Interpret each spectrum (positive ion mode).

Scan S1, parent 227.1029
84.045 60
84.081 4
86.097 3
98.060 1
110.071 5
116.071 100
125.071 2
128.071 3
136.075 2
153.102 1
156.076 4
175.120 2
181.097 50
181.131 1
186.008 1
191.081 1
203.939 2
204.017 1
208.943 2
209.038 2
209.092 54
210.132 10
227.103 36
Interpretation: Formula C10H14N2O4, ion [M+H]+. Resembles PyroGlu-Pro (O=C1CCC(C(=O)N2CCCC2C(=O)O)N1) but not peak for peak; possibly an isomer. Class: Carboxylic acids and derivatives. RT = 0.6 min.
Peak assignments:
84.045 C4H6NO+
84.081 C5H10N+
116.071 C5H10NO2+
125.071 C6H9N2O+
181.097 C9H13N2O2+ (CH2O2 lost)
209.092 C10H13N2O3+ (H2O lost)
227.103 C10H15N2O4+ precursor

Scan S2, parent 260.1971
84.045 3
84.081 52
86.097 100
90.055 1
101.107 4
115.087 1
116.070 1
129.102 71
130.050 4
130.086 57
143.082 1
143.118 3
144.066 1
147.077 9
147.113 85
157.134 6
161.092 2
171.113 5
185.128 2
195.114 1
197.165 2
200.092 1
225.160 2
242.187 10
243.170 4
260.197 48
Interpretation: Likely formula C12H25N3O3 ([M+H]+, ion C12H26N3O3+). Likely class: Carboxylic acids and derivatives. RT = 0.6 min.
Peak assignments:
84.081 C5H10N+
86.097 C5H12N+
129.102 C6H13N2O+
130.086 C6H12NO2+
147.077 C5H11N2O3+
147.113 C6H15N2O2+
157.134 C8H17N2O+
171.113 C8H15N2O2+ (C4H11NO lost)
242.187 C12H24N3O2+ (H2O lost)
243.170 C12H23N2O3+ (NH3 lost)
260.197 C12H26N3O3+ precursor
Ranked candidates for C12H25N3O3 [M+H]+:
leucyllysine, CC(C)CC(N)C(=O)NC(CCCCN)C(=O)O: 0.13
isoleucyl-lysine, CCC(C)C(N)C(=O)NC(CCCCN)C(=O)O: 0.04
something else: 0.83

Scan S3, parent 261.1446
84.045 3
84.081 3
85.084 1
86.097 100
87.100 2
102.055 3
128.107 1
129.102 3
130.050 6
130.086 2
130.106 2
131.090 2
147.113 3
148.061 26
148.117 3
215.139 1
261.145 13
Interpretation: [M+H]+, C11H20N2O5, CC(C)CC(N)C(=O)NC(CCC(=O)O)C(=O)O, Leu-Glu [level 2] The spectrum does not separate it from Isoleucylglutamate (CCC(C)C(N)C(=O)NC(CCC(=O)O)C(=O)O). (Carboxylic acids and derivatives). RT = 0.5 min.
Peak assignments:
84.045 C4H6NO+
84.081 C5H10N+
86.097 C5H12N+
102.055 C4H8NO2+
129.102 C6H13N2O+
130.050 C5H8NO3+
130.086 C6H12NO2+
147.113 C6H15N2O2+
148.061 C5H10NO4+
215.139 C10H19N2O3+ (CH2O2 lost)
261.145 C11H21N2O5+ precursor

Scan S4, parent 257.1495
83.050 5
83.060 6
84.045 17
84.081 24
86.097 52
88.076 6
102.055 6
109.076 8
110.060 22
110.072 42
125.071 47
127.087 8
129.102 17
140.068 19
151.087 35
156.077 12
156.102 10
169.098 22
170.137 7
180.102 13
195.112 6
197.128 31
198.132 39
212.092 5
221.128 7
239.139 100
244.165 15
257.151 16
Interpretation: Ion formula probably C12H21N2O4+. RT = 0.6 min.
Peak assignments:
83.050 C5H7O+
83.060 C4H7N2+
84.045 C4H6NO+
84.081 C5H10N+
86.097 C5H12N+
88.076 C4H10NO+
102.055 C4H8NO2+
109.076 C6H9N2+
110.060 C6H8NO+
125.071 C6H9N2O+
127.087 C6H11N2O+
129.102 C6H13N2O+
151.087 C8H11N2O+
156.102 C8H14NO2+
169.098 C8H13N2O2+ (C4H8O2 lost)
180.102 C10H14NO2+ (C2H7NO2 lost)
195.112 C10H15N2O2+ (C2H6O2 lost)
197.128 C10H17N2O2+ (C2H4O2 lost)
212.092 C10H14NO4+ (C2H7N lost)
221.128 C12H17N2O2+ (2 H2O lost)
239.139 C12H19N2O3+ (H2O lost)
257.151 C12H21N2O4+ precursor

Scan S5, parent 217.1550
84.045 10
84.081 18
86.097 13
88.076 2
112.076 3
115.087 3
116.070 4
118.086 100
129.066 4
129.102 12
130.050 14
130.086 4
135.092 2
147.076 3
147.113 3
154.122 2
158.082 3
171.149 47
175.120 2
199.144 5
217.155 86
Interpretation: Likely formula C10H20N2O3 ([M+H]+, ion C10H21N2O3+). Likely class: Carboxylic acids and derivatives. RT = 0.5 min.
Peak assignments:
84.045 C4H6NO+
84.081 C5H10N+
86.097 C5H12N+
118.086 C5H12NO2+ (C5H9NO lost)
129.102 C6H13N2O+ (C4H8O2 lost)
130.050 C5H8NO3+ (C5H13N lost)
171.149 C9H19N2O+ (CH2O2 lost)
199.144 C10H19N2O2+ (H2O lost)
217.155 C10H21N2O3+ precursor

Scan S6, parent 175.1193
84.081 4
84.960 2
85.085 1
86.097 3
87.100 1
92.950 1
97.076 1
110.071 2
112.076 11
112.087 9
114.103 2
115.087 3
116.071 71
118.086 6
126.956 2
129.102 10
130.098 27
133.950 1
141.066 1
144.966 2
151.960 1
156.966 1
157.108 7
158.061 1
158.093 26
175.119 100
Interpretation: Composition C6H15N4O2+; not identified further. RT = 0.6 min.
Peak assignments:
84.081 C5H10N+ (CH5N3O2 lost)
112.087 C5H10N3+ (CH5NO2 lost)
115.087 C5H11N2O+ (CH4N2O lost)
116.071 C5H10NO2+ (CH5N3 lost)
118.086 C5H12NO2+ (CH3N3 lost)
130.098 C5H12N3O+ (CH3NO lost)
157.108 C6H13N4O+ (H2O lost)
158.093 C6H12N3O2+ (NH3 lost)
175.119 C6H15N4O2+ precursor

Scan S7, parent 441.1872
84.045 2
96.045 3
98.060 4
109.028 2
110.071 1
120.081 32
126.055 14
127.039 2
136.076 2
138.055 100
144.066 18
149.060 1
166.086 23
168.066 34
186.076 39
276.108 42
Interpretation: Likely formula C20H28N2O9 ([M+H]+, ion C20H29N2O9+). RT = 0.6 min.
Peak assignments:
98.060 C5H8NO+
120.081 C8H10N+
126.055 C6H8NO2+
138.055 C7H8NO2+
144.066 C6H10NO3+
166.086 C9H12NO2+
168.066 C8H10NO3+
186.076 C8H12NO4+
276.108 C11H18NO7+

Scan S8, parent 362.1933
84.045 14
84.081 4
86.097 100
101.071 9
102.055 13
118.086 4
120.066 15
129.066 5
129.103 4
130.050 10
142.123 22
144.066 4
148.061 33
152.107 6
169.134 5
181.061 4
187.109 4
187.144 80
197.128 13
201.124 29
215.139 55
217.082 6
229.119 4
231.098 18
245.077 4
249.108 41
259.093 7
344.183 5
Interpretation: Likely formula C15H27N3O7 ([M+H]+, ion C15H28N3O7+). Likely class: Polypeptides. RT = 0.6 min.
Peak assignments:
84.045 C4H6NO+
84.081 C5H10N+
86.097 C5H12N+
101.071 C4H9N2O+
102.055 C4H8NO2+
118.086 C5H12NO2+
120.066 C4H10NO3+
129.066 C5H9N2O2+
129.103 C6H13N2O+
130.050 C5H8NO3+
142.123 C8H16NO+
144.066 C6H10NO3+
148.061 C5H10NO4+
152.107 C9H14NO+
169.134 C9H17N2O+
187.144 C9H19N2O2+
197.128 C10H17N2O2+
201.124 C9H17N2O3+
215.139 C10H19N2O3+
217.082 C8H13N2O5+
229.119 C10H17N2O4+
231.098 C9H15N2O5+
245.077 C9H13N2O6+
249.108 C9H17N2O6+
259.093 C10H15N2O6+
344.183 C15H26N3O6+ (H2O lost)
Ranked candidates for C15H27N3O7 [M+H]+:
Leu-Thr-Glu, CC(C)CC(N)C(=O)NC(C(=O)NC(CCC(=O)O)C(=O)O)C(C)O: 0.12
Ile-Thr-Glu, CCC(C)C(N)C(=O)NC(C(=O)NC(CCC(=O)O)C(=O)O)C(C)O: 0.09
something else: 0.79

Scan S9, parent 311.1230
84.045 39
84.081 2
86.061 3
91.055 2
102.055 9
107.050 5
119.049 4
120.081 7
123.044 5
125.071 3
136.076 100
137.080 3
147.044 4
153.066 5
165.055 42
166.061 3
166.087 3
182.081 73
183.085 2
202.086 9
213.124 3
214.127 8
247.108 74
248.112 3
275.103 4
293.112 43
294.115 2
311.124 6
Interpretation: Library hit: alpha-Glutamyl-Tyrosine; C14H18N2O6; [M+H]+; N(C(=O)C(N)CCC(=O)O)C(Cc1ccc(O)cc1)C(=O)O. RT = 0.6 min.
Peak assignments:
84.045 C4H6NO+
84.081 C5H10N+
91.055 C7H7+ benzyl/tropylium
102.055 C4H8NO2+
107.050 C7H7O+ hydroxybenzyl
119.049 C8H7O+
120.081 C8H10N+ phenylalanine immonium
123.044 C7H7O2+
136.076 C8H10NO+ tyrosine immonium
147.044 C9H7O2+
153.066 C7H9N2O2+
165.055 C9H9O3+
166.087 C9H12NO2+
182.081 C9H12NO3+
202.086 C12H12NO2+
213.124 C10H17N2O3+ (C4H2O3 lost)
247.108 C13H15N2O3+ (CH2O2 + H2O lost)
311.124 C14H19N2O6+ precursor

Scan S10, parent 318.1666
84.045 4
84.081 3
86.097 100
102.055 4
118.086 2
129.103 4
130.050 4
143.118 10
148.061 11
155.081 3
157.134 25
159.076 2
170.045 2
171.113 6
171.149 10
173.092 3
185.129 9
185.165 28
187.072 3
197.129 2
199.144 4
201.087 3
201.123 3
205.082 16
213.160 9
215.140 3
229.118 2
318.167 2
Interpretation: Likely formula C13H23N3O6 ([M+H]+, ion C13H24N3O6+). RT = 0.5 min.
Peak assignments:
84.045 C4H6NO+
86.097 C5H12N+
102.055 C4H8NO2+
129.103 C6H13N2O+
143.118 C7H15N2O+
148.061 C5H10NO4+
157.134 C8H17N2O+
171.113 C8H15N2O2+
171.149 C9H19N2O+
185.129 C9H17N2O2+
185.165 C10H21N2O+
199.144 C10H19N2O2+
205.082 C7H13N2O5+
213.160 C11H21N2O2+
318.167 C13H24N3O6+ precursor

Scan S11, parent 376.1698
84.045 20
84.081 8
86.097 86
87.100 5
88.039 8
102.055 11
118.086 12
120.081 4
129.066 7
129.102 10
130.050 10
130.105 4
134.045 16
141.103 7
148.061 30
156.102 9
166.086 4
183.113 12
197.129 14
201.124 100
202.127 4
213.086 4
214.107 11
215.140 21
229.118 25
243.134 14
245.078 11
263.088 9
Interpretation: Likely formula C15H25N3O8 ([M+H]+, ion C15H26N3O8+). RT = 0.6 min.
Peak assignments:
84.045 C4H6NO+
84.081 C5H10N+
86.097 C5H12N+
88.039 C3H6NO2+
102.055 C4H8NO2+
118.086 C5H12NO2+
129.066 C5H9N2O2+
129.102 C6H13N2O+
130.050 C5H8NO3+
134.045 C4H8NO4+
141.103 C7H13N2O+
148.061 C5H10NO4+
156.102 C8H14NO2+
166.086 C9H12NO2+
183.113 C9H15N2O2+
197.129 C10H17N2O2+
201.124 C9H17N2O3+
214.107 C10H16NO4+
215.140 C10H19N2O3+
229.118 C10H17N2O4+
243.134 C11H19N2O4+
245.078 C9H13N2O6+
263.088 C9H15N2O7+
Ranked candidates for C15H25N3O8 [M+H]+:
Asp-Ile-Glu, CCC(C)C(NC(=O)C(N)CC(=O)O)C(=O)NC(CCC(=O)O)C(=O)O: 0.07
Asp-Leu-Glu, CC(C)CC(NC(=O)C(N)CC(=O)O)C(=O)NC(CCC(=O)O)C(=O)O: 0.05
something else: 0.88

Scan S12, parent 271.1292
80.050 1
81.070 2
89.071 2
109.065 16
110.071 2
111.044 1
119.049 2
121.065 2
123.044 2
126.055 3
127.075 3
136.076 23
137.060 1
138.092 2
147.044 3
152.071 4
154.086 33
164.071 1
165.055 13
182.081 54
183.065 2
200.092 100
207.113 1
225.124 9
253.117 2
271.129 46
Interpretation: Likely formula C12H18N2O5 ([M+H]+, ion C12H19N2O5+). Likely class: Carboxylic acids and derivatives. RT = 0.5 min.
Peak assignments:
109.065 C7H9O+
136.076 C8H10NO+
154.086 C8H12NO2+
165.055 C9H9O3+
182.081 C9H12NO3+ (C3H7NO2 lost)
200.092 C9H14NO4+ (C3H5NO lost)
225.124 C11H17N2O3+ (CH2O2 lost)
271.129 C12H19N2O5+ precursor
Ranked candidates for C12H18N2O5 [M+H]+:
Bacilysin, CC(N)C(=O)NC(CC1CCC(=O)C2OC12)C(=O)O: 0.48
CC(N)C(=O)OC(=O)C(N)CC1CCC(=O)C2OC12: 0.06
CC(N)C(=O)NC1(CC(=O)O)CCC2C(C(=O)O)C21: 0.05
something else: 0.41

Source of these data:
Organism: Bacillus subtilis
Acquired on: Q Exactive
Project: Bacillus-Fungus interaction IV
Keywords: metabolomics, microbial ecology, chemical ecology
